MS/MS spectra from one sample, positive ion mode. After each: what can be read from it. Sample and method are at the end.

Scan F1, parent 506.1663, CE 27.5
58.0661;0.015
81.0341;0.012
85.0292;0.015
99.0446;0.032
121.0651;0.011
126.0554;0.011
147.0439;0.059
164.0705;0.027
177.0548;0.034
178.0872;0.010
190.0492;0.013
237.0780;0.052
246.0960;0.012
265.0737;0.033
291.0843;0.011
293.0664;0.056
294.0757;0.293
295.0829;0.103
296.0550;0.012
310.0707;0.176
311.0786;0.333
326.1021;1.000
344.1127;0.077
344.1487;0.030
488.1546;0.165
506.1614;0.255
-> The ion is C24H28NO11+. Estimated probability 0.96.
Peak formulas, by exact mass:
- 506.1614: precursor
- 488.1546: C24H26NO10+ loss of H2O
- 344.1127: C18H18NO6+ loss of C6H10O5
- 326.1021: C18H16NO5+ loss of C6H12O6
- 311.0786: C17H13NO5+•
- 310.0707: C17H12NO5+ loss of C7H16O6
- 294.0757: C17H12NO4+
- 293.0664: C14H13O7+
- 147.0439: C9H7O2+

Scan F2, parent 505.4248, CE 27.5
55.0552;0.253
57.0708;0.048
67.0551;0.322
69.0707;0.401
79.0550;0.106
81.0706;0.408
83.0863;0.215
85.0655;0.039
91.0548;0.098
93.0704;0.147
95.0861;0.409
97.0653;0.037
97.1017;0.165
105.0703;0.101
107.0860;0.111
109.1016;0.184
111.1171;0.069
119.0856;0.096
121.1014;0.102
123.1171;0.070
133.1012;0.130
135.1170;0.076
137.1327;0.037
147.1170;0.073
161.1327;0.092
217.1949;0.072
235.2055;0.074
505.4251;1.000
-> The ion is C32H57O4+. Estimated probability 0.98.
Peak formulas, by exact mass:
- 505.4251: precursor
- 235.2055: C16H27O+
- 217.1949: C16H25+
- 161.1327: C12H17+
- 147.1170: C11H15+
- 137.1327: C10H17+
- 135.1170: C10H15+
- 133.1012: C10H13+
- 123.1171: C9H15+
- 121.1014: C9H13+
- 119.0856: C9H11+
- 111.1171: C8H15+
- 109.1016: C8H13+
- 107.0860: C8H11+
- 105.0703: C8H9+
- 97.1017: C7H13+
- 97.0653: C6H9O+
- 95.0861: C7H11+
- 93.0704: C7H9+
- 91.0548: C7H7+
- 85.0655: C5H9O+
- 83.0863: C6H11+
- 81.0706: C6H9+
- 79.0550: C6H7+
- 69.0707: C5H9+
- 67.0551: C5H7+
- 57.0708: C4H9+
- 55.0552: C4H7+

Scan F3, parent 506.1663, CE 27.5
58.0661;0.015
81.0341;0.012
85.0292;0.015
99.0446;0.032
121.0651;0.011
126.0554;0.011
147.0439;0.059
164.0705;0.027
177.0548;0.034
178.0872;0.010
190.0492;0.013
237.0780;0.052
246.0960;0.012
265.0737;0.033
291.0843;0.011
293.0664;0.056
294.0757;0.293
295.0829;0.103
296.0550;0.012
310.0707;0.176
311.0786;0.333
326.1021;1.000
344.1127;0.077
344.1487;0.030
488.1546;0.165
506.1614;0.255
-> The ion is C24H28NO11+. Estimated probability 0.96.
Peak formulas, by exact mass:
- 506.1614: precursor
- 488.1546: C24H26NO10+ loss of H2O
- 344.1127: C18H18NO6+ loss of C6H10O5
- 326.1021: C18H16NO5+ loss of C6H12O6
- 311.0786: C17H13NO5+•
- 310.0707: C17H12NO5+ loss of C7H16O6
- 294.0757: C17H12NO4+
- 293.0664: C14H13O7+
- 147.0439: C9H7O2+

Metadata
Source given for the study: Coptis chinensis
MS platform: Q Exactive
Project: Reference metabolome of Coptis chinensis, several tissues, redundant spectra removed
